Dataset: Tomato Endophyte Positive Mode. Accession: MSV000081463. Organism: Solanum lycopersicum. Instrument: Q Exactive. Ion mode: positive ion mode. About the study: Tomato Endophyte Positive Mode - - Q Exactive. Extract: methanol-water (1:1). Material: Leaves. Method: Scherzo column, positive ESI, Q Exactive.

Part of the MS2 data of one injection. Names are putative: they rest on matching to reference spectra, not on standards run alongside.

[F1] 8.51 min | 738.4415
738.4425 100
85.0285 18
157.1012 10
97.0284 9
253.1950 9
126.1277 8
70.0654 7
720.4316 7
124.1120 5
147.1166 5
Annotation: Ion C39H64NO12+, likely [M+H]+ of C39H63NO12; structure open. Class: Steroids and steroid derivatives. Confidence 0.99.
Chance of each structure for C39H63NO12 [M+H]+: CC1CCC2(NC1)OC1CC3C4CC=C5CC(OC6OC(CO)C(O)C(OC7OC(CO)C(O)C(O)C7O)C6O)CCC5(C)C4CCC3(C)C1C2C, p=0.07; CC1CCC2(NC1)OC1CC3C4CC=C5CC(OC6OC(CO)C(OC7OC(CO)C(O)C(O)C7O)C(O)C6O)CCC5(C)C4CCC3(C)C1C2C (in silico), p=0.05; other, p=0.88
Peak formulas, by exact mass: m/z 738.4425 precursor; m/z 720.4316 C39H62NO11+ loss of H2O; m/z 253.1950 C19H25+; m/z 157.1012 C12H13+; m/z 147.1166 C11H15+; m/z 126.1277 C8H16N+; m/z 124.1120 C8H14N+; m/z 97.0284 C5H5O2+; m/z 85.0285 C4H5O2+; m/z 70.0654 C4H8N+

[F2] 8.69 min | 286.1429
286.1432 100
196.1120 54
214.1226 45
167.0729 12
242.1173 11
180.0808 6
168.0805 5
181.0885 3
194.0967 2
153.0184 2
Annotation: Ion C17H20NO3+, likely [M+H]+ of C17H19NO3; structure open. Confidence 0.98.
Peak formulas, by exact mass: m/z 286.1432 precursor; m/z 242.1173 C15H16NO2+ loss of C2H4O; m/z 214.1226 C14H16NO+ loss of C3H4O2; m/z 196.1120 C14H14N+ loss of C3H6O3; m/z 194.0967 C14H12N+ loss of C3H8O3; m/z 180.0808 C13H10N+ loss of C4H10O3; m/z 168.0805 C12H10N+ loss of C5H10O3; m/z 167.0729 C12H9N+•

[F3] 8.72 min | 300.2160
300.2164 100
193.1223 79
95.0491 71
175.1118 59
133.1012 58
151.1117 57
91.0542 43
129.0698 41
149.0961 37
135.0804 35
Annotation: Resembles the [M+H]+ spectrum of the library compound (NC(CCCCCC(=O)O)CCCCC(=O)O, m/z 246.1700); the precursor differs by +C4H6. So [M+H]+ of C16H29NO4. Treat the relationship as a lead only.
Peak formulas, by exact mass: m/z 300.2164 precursor; m/z 151.1117 C10H15O+ loss of C6H15NO3; m/z 149.0961 C10H13O+ loss of C6H17NO3; m/z 133.1012 C10H13+ loss of C6H17NO4; m/z 129.0698 C10H9+ loss of C6H21NO4; m/z 95.0491 C6H7O+; m/z 91.0542 C7H7+

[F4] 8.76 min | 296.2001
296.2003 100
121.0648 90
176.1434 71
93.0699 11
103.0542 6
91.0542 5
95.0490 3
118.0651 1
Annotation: The ion is C20H26NO+. Confidence 0.99.
Peak formulas, by exact mass: m/z 296.2003 precursor; m/z 176.1434 C12H18N+ loss of C8H8O; m/z 121.0648 C8H9O+ loss of C12H17N; m/z 103.0542 C8H7+ loss of C12H19NO; m/z 93.0699 C7H9+; m/z 91.0542 C7H7+

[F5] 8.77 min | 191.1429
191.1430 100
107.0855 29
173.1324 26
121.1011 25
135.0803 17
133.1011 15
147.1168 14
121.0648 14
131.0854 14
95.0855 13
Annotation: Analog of b-Caryophyllene oxide (C=C1CCC2OC2(C)CCC2C1CC2(C)C); mass difference -30.0470, -C2H6. That gives C13H18O ([M+H]+). The link is tentative.
Peak formulas, by exact mass: m/z 191.1430 precursor; m/z 173.1324 C13H17+ loss of H2O; m/z 147.1168 C11H15+ loss of C2H4O; m/z 135.0803 C9H11O+ loss of C4H8; m/z 133.1011 C10H13+ loss of C3H6O; m/z 131.0854 C10H11+ loss of C3H8O; m/z 121.1011 C9H13+ loss of C4H6O; m/z 121.0648 C8H9O+ loss of C5H10; m/z 107.0855 C8H11+ loss of C5H8O; m/z 95.0855 C7H11+ loss of C6H8O

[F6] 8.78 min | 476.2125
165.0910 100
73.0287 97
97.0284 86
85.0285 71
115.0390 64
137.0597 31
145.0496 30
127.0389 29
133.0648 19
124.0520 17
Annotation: Ion C21H34NO11+, likely [M+NH4]+ of C21H30O11; structure open. Class: Organooxygen compounds. Confidence 0.98.
Chance of each structure for C21H30O11 [M+NH4]+: Gein, C=CCc1ccc(OC2OC(COC3OCC(O)C(O)C3O)C(O)C(O)C2O)c(OC)c1, p=0.44; other, p=0.56
Peak formulas, by exact mass: m/z 165.0910 C10H13O2+; m/z 145.0496 C6H9O4+; m/z 137.0597 C8H9O2+; m/z 133.0648 C9H9O+; m/z 127.0389 C6H7O3+; m/z 124.0520 C7H8O2+•; m/z 115.0390 C5H7O3+; m/z 97.0284 C5H5O2+; m/z 85.0285 C4H5O2+; m/z 73.0287 C3H5O2+

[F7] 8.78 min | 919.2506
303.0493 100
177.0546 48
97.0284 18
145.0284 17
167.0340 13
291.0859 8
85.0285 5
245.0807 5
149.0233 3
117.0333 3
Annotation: The ion is C42H47O23+. Class: Flavonoids. Confidence 1.00.
Peak formulas, by exact mass: m/z 303.0493 C15H11O7+; m/z 291.0859 C15H15O6+; m/z 245.0807 C14H13O4+; m/z 177.0546 C10H9O3+; m/z 167.0340 C8H7O4+; m/z 145.0284 C9H5O2+; m/z 97.0284 C5H5O2+; m/z 85.0285 C4H5O2+

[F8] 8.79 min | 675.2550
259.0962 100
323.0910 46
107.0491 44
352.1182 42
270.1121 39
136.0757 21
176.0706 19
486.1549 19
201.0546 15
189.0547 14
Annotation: The ion is C36H39N2O11+. This ion alone may not settle the call. Confidence 0.92.
Peak formulas, by exact mass: m/z 486.1549 C28H24NO7+ loss of C8H15NO4; m/z 352.1182 C20H18NO5+; m/z 323.0910 C19H15O5+; m/z 270.1121 C16H16NO3+; m/z 259.0962 C15H15O4+; m/z 201.0546 C12H9O3+; m/z 189.0547 C11H9O3+; m/z 176.0706 C10H10NO2+; m/z 136.0757 C8H10NO+; m/z 107.0491 C7H7O+

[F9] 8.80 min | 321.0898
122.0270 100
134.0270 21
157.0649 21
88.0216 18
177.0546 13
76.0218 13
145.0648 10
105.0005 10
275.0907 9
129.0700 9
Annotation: Ion C15H17N2O4S+, likely [M+H]+ of C15H16N2O4S; structure open. Confidence 0.97.
Peak formulas, by exact mass: m/z 177.0546 C10H9O3+ loss of C5H8N2OS; m/z 157.0649 C11H9O+ loss of C4H8N2O3S; m/z 145.0648 C10H9O+ loss of C5H8N2O3S; m/z 134.0270 C4H8NO2S+ loss of C11H9NO2; m/z 129.0700 C10H9+ loss of C5H8N2O4S; m/z 122.0270 C3H8NO2S+ loss of C12H9NO2; m/z 105.0005 C3H5O2S+; m/z 88.0216 C3H6NS+; m/z 76.0218 C2H6NS+

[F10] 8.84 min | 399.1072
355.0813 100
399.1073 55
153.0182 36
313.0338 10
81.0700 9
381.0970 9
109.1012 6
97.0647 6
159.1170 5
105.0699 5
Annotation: The ion is C21H19O8+. Confidence 1.00.
Peak formulas, by exact mass: m/z 399.1073 precursor; m/z 381.0970 C21H17O7+ loss of H2O; m/z 355.0813 C19H15O7+ loss of C2H4O; m/z 313.0338 C16H9O7+ loss of C5H10O; m/z 153.0182 C7H5O4+; m/z 105.0699 C8H9+; m/z 97.0647 C6H9O+; m/z 81.0700 C6H9+

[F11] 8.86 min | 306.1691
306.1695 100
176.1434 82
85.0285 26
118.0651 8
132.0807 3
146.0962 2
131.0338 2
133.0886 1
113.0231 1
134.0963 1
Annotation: The ion is C17H24NO4+. Confidence 0.99.
Peak formulas, by exact mass: m/z 306.1695 precursor; m/z 176.1434 C12H18N+ loss of C5H6O4; m/z 132.0807 C9H10N+ loss of C8H14O4; m/z 118.0651 C8H8N+ loss of C9H16O4; m/z 85.0285 C4H5O2+

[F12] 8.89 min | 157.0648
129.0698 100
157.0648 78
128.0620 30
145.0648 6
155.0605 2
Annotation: The ion is C11H9O+. Confidence 0.99.
Chance of each structure for C11H8O [M+H]+: 4,5-Benzotropone, O=c1ccc2ccccc2cc1, p=0.13; other, p=0.87
Peak formulas, by exact mass: m/z 129.0698 C10H9+ loss of CO; m/z 128.0620 C10H8+•

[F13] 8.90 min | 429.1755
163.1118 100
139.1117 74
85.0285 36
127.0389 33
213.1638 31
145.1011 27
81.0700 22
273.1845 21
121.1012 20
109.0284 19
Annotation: Ion C20H29O10+, likely [M+H]+ of C20H28O10; structure open. Confidence 0.78.
Peak formulas, by exact mass: m/z 273.1845 C18H25O2+ loss of C2H4O8; m/z 213.1638 C16H21+; m/z 163.1118 C11H15O+; m/z 145.1011 C11H13+; m/z 139.1117 C9H15O+; m/z 127.0389 C6H7O3+; m/z 121.1012 C9H13+; m/z 109.0284 C6H5O2+; m/z 85.0285 C4H5O2+; m/z 81.0700 C6H9+

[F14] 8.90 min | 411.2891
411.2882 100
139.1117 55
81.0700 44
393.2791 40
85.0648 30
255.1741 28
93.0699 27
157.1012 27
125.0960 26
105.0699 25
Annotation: The ion is C27H39O3+. Possibly formed in the source. Confidence 1.00.
Peak formulas, by exact mass: m/z 411.2882 precursor; m/z 393.2791 C27H37O2+ loss of H2O; m/z 255.1741 C18H23O+ loss of C9H16O2; m/z 157.1012 C12H13+; m/z 139.1117 C9H15O+; m/z 125.0960 C8H13O+; m/z 105.0699 C8H9+; m/z 93.0699 C7H9+; m/z 85.0648 C5H9O+; m/z 81.0700 C6H9+

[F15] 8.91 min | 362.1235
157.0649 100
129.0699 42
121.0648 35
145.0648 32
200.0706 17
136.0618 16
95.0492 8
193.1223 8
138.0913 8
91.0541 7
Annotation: Tentative composition C18H20NO7+. Confidence 0.69.
Peak formulas, by exact mass: m/z 200.0706 C12H10NO2+ loss of C6H10O5; m/z 193.1223 C12H17O2+ loss of C6H3NO5; m/z 157.0649 C11H9O+; m/z 145.0648 C10H9O+; m/z 138.0913 C8H12NO+; m/z 129.0699 C10H9+; m/z 121.0648 C8H9O+; m/z 95.0492 C6H7O+; m/z 91.0541 C7H7+

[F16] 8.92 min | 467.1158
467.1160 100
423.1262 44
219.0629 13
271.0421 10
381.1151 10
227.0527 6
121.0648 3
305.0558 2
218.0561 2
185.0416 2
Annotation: Ion C19H24NaO12+, likely [M+Na]+ of C19H24O12; structure open. Class: Organooxygen compounds. Confidence 0.95.
Peak formulas, by exact mass: m/z 467.1160 precursor; m/z 423.1262 C18H24NaO10+ loss of CO2; m/z 381.1151 C16H22NaO9+ loss of C3H2O3; m/z 271.0421 C9H12NaO8+ loss of C10H12O4; m/z 227.0527 C8H12NaO6+; m/z 219.0629 C10H12NaO4+; m/z 185.0416 C6H10NaO5+; m/z 121.0648 C8H9O+

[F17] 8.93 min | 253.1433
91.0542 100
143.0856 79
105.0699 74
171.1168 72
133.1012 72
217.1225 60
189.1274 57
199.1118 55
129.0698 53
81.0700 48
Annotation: Ion C14H21O4+, likely [M+H]+ of C14H20O4; structure open. Confidence 0.91.
Peak formulas, by exact mass: m/z 217.1225 C14H17O2+ loss of 2 H2O; m/z 199.1118 C14H15O+ loss of 3 H2O; m/z 189.1274 C13H17O+ loss of CH2O2 + H2O; m/z 171.1168 C13H15+ loss of CH6O4; m/z 143.0856 C11H11+ loss of C3H10O4; m/z 133.1012 C10H13+ loss of C4H8O4; m/z 129.0698 C10H9+ loss of C4H12O4; m/z 105.0699 C8H9+ loss of C6H12O4; m/z 91.0542 C7H7+ loss of C7H14O4; m/z 81.0700 C6H9+ loss of C8H12O4

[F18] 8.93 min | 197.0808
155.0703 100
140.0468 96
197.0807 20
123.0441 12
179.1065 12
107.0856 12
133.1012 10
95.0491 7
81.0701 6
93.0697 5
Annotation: Tentative: 3',5'-Dimethoxy-4'-hydroxyacetophenone (C10H12O4, [M+H]+), O=C(C)c1cc(OC)c(O)c(OC)c1, or a close isomer. The spectrum does not separate it from COc1cc(O)c(C(C)=O)cc1OC.
Peak formulas, by exact mass: m/z 197.0807 precursor; m/z 155.0703 C8H11O3+ loss of C2H2O; m/z 140.0468 C7H8O3+•; m/z 123.0441 C7H7O2+ loss of C3H6O2; m/z 95.0491 C6H7O+ loss of C4H6O3

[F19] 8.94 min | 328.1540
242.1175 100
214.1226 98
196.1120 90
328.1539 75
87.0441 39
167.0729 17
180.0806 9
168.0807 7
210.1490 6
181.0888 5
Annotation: The ion is C19H22NO4+. Confidence 0.99.
Peak formulas, by exact mass: m/z 328.1539 precursor; m/z 242.1175 C15H16NO2+ loss of C4H6O2; m/z 214.1226 C14H16NO+ loss of C5H6O3; m/z 196.1120 C14H14N+ loss of C5H8O4; m/z 180.0806 C13H10N+ loss of C6H12O4; m/z 168.0807 C12H10N+ loss of C7H12O4; m/z 167.0729 C12H9N+•; m/z 87.0441 C4H7O2+

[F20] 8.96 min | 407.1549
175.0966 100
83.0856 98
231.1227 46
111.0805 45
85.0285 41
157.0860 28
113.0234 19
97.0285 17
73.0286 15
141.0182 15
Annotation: The ion is C17H27O11+. Confidence 0.93.
Peak formulas, by exact mass: m/z 231.1227 C11H19O5+ loss of C6H8O6; m/z 175.0966 C8H15O4+; m/z 157.0860 C8H13O3+; m/z 141.0182 C6H5O4+; m/z 113.0234 C5H5O3+; m/z 111.0805 C7H11O+; m/z 97.0285 C5H5O2+; m/z 85.0285 C4H5O2+; m/z 83.0856 C6H11+; m/z 73.0286 C3H5O2+

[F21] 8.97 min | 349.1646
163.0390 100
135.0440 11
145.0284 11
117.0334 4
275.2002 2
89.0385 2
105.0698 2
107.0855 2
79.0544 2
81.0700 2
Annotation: Tentative composition C19H25O6+. Confidence 0.59.
Chance of each structure for C19H24O6 [M+H]+: CC1CC(OC(=O)C=Cc2ccc(O)c(O)c2)(C(=O)O)CC(C)C1C, p=0.07; O=C(O)C=CCCCCCCCOC(=O)C=Cc1ccc(O)c(O)c1 (in silico), p=0.04; other, p=0.89
Peak formulas, by exact mass: m/z 163.0390 C9H7O3+ loss of C10H18O3; m/z 145.0284 C9H5O2+; m/z 135.0440 C8H7O2+

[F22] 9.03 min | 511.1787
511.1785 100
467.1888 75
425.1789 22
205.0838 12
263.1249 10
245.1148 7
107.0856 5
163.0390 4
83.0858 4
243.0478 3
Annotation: Ion C22H32NaO12+, likely [M+Na]+ of C22H32O12; structure open. Confidence 0.96.
Peak formulas, by exact mass: m/z 511.1785 precursor; m/z 467.1888 C21H32NaO10+ loss of CO2; m/z 425.1789 C19H30NaO9+ loss of C3H2O3; m/z 263.1249 C13H20NaO4+; m/z 245.1148 C13H18NaO3+; m/z 243.0478 C8H12NaO7+; m/z 205.0838 C10H14NaO3+; m/z 163.0390 C9H7O3+; m/z 107.0856 C8H11+; m/z 83.0858 C6H11+

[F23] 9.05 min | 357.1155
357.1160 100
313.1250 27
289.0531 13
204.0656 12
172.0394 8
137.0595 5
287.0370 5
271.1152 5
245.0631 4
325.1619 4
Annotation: Ion C14H22NaO9+, likely [M+Na]+ of C14H22O9; structure open. Confidence 0.96.
Peak formulas, by exact mass: m/z 357.1160 precursor; m/z 313.1250 C13H22NaO7+ loss of CO2; m/z 289.0531 C9H14NaO9+ loss of C5H8; m/z 287.0370 C9H12NaO9+ loss of C5H10; m/z 271.1152 C11H20NaO6+ loss of C3H2O3; m/z 245.0631 C8H14NaO7+ loss of C6H8O2; m/z 137.0595 C8H9O2+

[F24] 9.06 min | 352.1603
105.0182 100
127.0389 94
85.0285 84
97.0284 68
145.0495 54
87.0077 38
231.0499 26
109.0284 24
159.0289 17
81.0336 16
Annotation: Ion C14H26NO9+, likely [M+NH4]+ of C14H22O9; structure open. Confidence 0.96.
Chance of each structure for C14H22O9 [M+NH4]+: CC(C)=CCOC1OC(COC(=O)CC(=O)O)C(O)C(O)C1O (in silico), p=0.10; C=CC(C)(C)OC1OC(COC(=O)CC(=O)O)C(O)C(O)C1O (in silico), p=0.04; other, p=0.86
Peak formulas, by exact mass: m/z 159.0289 C6H7O5+ loss of C8H19NO4; m/z 145.0495 C6H9O4+; m/z 127.0389 C6H7O3+; m/z 109.0284 C6H5O2+; m/z 105.0182 C3H5O4+; m/z 97.0284 C5H5O2+; m/z 87.0077 C3H3O3+; m/z 85.0285 C4H5O2+; m/z 81.0336 C5H5O+

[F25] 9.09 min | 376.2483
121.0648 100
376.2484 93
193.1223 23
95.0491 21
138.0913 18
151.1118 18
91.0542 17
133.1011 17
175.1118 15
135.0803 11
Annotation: The ion is C22H34NO4+. Confidence 0.99.
Peak formulas, by exact mass: m/z 376.2484 precursor; m/z 193.1223 C12H17O2+ loss of C10H17NO2; m/z 175.1118 C12H15O+; m/z 151.1118 C10H15O+; m/z 138.0913 C8H12NO+; m/z 135.0803 C9H11O+; m/z 133.1011 C10H13+; m/z 121.0648 C8H9O+; m/z 95.0491 C6H7O+; m/z 91.0542 C7H7+

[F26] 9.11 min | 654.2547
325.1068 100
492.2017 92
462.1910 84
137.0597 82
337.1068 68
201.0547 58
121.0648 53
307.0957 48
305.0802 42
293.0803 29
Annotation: Ion C34H40NO12+, likely [M+H]+ of C34H39NO12; structure open. Confidence 0.95.
Peak formulas, by exact mass: m/z 492.2017 C28H30NO7+ loss of C6H10O5; m/z 462.1910 C27H28NO6+ loss of C7H12O6; m/z 337.1068 C20H17O5+; m/z 325.1068 C19H17O5+; m/z 307.0957 C19H15O4+; m/z 305.0802 C19H13O4+; m/z 293.0803 C18H13O4+; m/z 201.0547 C12H9O3+; m/z 137.0597 C8H9O2+; m/z 121.0648 C8H9O+

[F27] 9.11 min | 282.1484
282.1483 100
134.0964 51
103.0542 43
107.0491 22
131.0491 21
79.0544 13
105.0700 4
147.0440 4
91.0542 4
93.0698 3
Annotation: The ion is C18H20NO2+. Confidence 0.99.
Peak formulas, by exact mass: m/z 282.1483 precursor; m/z 147.0440 C9H7O2+ loss of C9H13N; m/z 134.0964 C9H12N+ loss of C9H8O2; m/z 131.0491 C9H7O+ loss of C9H13NO; m/z 107.0491 C7H7O+ loss of C11H13NO; m/z 105.0700 C8H9+ loss of C10H11NO2; m/z 103.0542 C8H7+ loss of C10H13NO2; m/z 93.0698 C7H9+ loss of C11H11NO2; m/z 91.0542 C7H7+ loss of C11H13NO2; m/z 79.0544 C6H7+

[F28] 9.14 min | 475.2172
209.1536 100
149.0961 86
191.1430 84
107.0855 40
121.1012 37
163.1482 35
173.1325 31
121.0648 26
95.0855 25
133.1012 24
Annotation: Ion C22H35O11+, likely [M+H]+ of C22H34O11; structure open. Confidence 0.85.
Peak formulas, by exact mass: m/z 209.1536 C13H21O2+; m/z 191.1430 C13H19O+; m/z 173.1325 C13H17+; m/z 163.1482 C12H19+; m/z 149.0961 C10H13O+; m/z 133.1012 C10H13+; m/z 121.1012 C9H13+; m/z 121.0648 C8H9O+; m/z 107.0855 C8H11+; m/z 95.0855 C7H11+

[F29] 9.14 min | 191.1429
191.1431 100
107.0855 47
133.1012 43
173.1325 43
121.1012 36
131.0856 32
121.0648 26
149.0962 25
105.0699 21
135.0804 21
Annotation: Level 3: related to the [M+H-2H2O]+ ion of Dihydrojasmonic Acid, CCCCCC1C(=O)CCC1CC(=O)O, with +CH2 (+14.0157 Da). That gives C13H19O+. Reads as one more CH2 (methylated form or homolog). The scaffold is a hypothesis. Possibly an in-source product of F28.
Peak formulas, by exact mass: m/z 191.1431 precursor; m/z 173.1325 C13H17+ loss of H2O; m/z 149.0962 C10H13O+ loss of C3H6; m/z 135.0804 C9H11O+ loss of C4H8; m/z 133.1012 C10H13+ loss of C3H6O; m/z 131.0856 C10H11+ loss of C3H8O; m/z 121.1012 C9H13+ loss of C4H6O; m/z 121.0648 C8H9O+ loss of C5H10; m/z 107.0855 C8H11+ loss of C5H8O; m/z 105.0699 C8H9+ loss of C5H10O

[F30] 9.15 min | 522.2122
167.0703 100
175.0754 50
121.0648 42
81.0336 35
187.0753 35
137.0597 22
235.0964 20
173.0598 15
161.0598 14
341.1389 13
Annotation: Formula C29H31NO8 ([M+H]+), rings plus double bonds: 15. No structure assigned.
Peak formulas, by exact mass: m/z 341.1389 C20H21O5+ loss of C9H11NO3; m/z 235.0964 C13H15O4+; m/z 187.0753 C12H11O2+; m/z 175.0754 C11H11O2+; m/z 173.0598 C11H9O2+; m/z 167.0703 C9H11O3+; m/z 161.0598 C10H9O2+; m/z 137.0597 C8H9O2+; m/z 121.0648 C8H9O+; m/z 81.0336 C5H5O+

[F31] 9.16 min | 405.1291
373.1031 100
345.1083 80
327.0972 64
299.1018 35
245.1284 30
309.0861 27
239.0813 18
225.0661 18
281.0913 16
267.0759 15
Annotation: Ion C19H21N2O8+, likely [M+H]+ of C19H20N2O8; structure open. Confidence 0.84.
Peak formulas, by exact mass: m/z 373.1031 C18H17N2O7+ loss of CH4O; m/z 345.1083 C17H17N2O6+ loss of C2H4O2; m/z 327.0972 C17H15N2O5+ loss of C2H6O3; m/z 309.0861 C17H13N2O4+ loss of C2H8O4; m/z 299.1018 C16H15N2O4+ loss of C3H6O4; m/z 281.0913 C16H13N2O3+ loss of C3H8O5; m/z 267.0759 C15H11N2O3+ loss of C4H10O5; m/z 245.1284 C14H17N2O2+ loss of C5H4O6; m/z 239.0813 C14H11N2O2+ loss of C5H10O6; m/z 225.0661 C13H9N2O2+ loss of C6H12O6

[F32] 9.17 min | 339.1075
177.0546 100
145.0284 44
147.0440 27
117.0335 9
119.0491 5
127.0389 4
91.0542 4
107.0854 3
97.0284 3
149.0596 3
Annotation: The ion is C16H19O8+. Confidence 1.00.
Peak formulas, by exact mass: m/z 177.0546 C10H9O3+ loss of C6H10O5; m/z 147.0440 C9H7O2+ loss of C7H12O6; m/z 145.0284 C9H5O2+ loss of C7H14O6; m/z 119.0491 C8H7O+; m/z 117.0335 C8H5O+

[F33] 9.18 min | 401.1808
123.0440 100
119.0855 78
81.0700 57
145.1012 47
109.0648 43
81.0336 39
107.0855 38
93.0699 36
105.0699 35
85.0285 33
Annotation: Ion C19H29O9+, likely [M+H]+ of C19H28O9; structure open. Confidence 0.87.
Peak formulas, by exact mass: m/z 145.1012 C11H13+; m/z 123.0440 C7H7O2+; m/z 119.0855 C9H11+; m/z 109.0648 C7H9O+; m/z 107.0855 C8H11+; m/z 105.0699 C8H9+; m/z 93.0699 C7H9+; m/z 85.0285 C4H5O2+; m/z 81.0700 C6H9+; m/z 81.0336 C5H5O+

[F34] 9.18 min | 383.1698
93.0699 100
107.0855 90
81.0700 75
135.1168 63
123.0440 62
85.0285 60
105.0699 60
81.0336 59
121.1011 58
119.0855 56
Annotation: The ion is C19H27O8+. Confidence 0.93.
Peak formulas, by exact mass: m/z 135.1168 C10H15+; m/z 123.0440 C7H7O2+; m/z 121.1011 C9H13+; m/z 119.0855 C9H11+; m/z 107.0855 C8H11+; m/z 105.0699 C8H9+; m/z 93.0699 C7H9+; m/z 85.0285 C4H5O2+; m/z 81.0700 C6H9+; m/z 81.0336 C5H5O+

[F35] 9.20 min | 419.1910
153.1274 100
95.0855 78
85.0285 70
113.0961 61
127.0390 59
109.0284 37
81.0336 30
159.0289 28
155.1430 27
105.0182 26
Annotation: The ion is C19H31O10+. Confidence 0.98.
Peak formulas, by exact mass: m/z 159.0289 C6H7O5+; m/z 155.1430 C10H19O+; m/z 153.1274 C10H17O+; m/z 127.0390 C6H7O3+; m/z 113.0961 C7H13O+; m/z 109.0284 C6H5O2+; m/z 105.0182 C3H5O4+; m/z 95.0855 C7H11+; m/z 85.0285 C4H5O2+; m/z 81.0336 C5H5O+

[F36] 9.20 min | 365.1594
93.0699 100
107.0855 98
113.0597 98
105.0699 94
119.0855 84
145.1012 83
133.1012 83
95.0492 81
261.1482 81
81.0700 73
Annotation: The ion is C19H25O7+. Confidence 0.99.
Peak formulas, by exact mass: m/z 261.1482 C16H21O3+ loss of C3H4O4; m/z 145.1012 C11H13+; m/z 133.1012 C10H13+; m/z 119.0855 C9H11+; m/z 113.0597 C6H9O2+; m/z 107.0855 C8H11+; m/z 105.0699 C8H9+; m/z 95.0492 C6H7O+; m/z 93.0699 C7H9+; m/z 81.0700 C6H9+

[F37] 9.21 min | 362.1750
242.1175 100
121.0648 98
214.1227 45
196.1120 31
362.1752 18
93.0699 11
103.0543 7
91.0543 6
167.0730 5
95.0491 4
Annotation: The ion is C23H24NO3+. Confidence 0.97.
Peak formulas, by exact mass: m/z 362.1752 precursor; m/z 242.1175 C15H16NO2+ loss of C8H8O; m/z 214.1227 C14H16NO+ loss of C9H8O2; m/z 196.1120 C14H14N+ loss of C9H10O3; m/z 121.0648 C8H9O+; m/z 103.0543 C8H7+; m/z 93.0699 C7H9+; m/z 91.0543 C7H7+

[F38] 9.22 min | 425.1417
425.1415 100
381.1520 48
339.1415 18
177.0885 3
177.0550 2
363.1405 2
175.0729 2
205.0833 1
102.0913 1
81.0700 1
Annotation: Ion C18H26NaO10+, likely [M+Na]+ of C18H26O10; structure open. Confidence 0.97.
Peak formulas, by exact mass: m/z 425.1415 precursor; m/z 381.1520 C17H26NaO8+ loss of CO2; m/z 339.1415 C15H24NaO7+ loss of C3H2O3; m/z 177.0885 C9H14NaO2+; m/z 177.0550 C10H9O3+
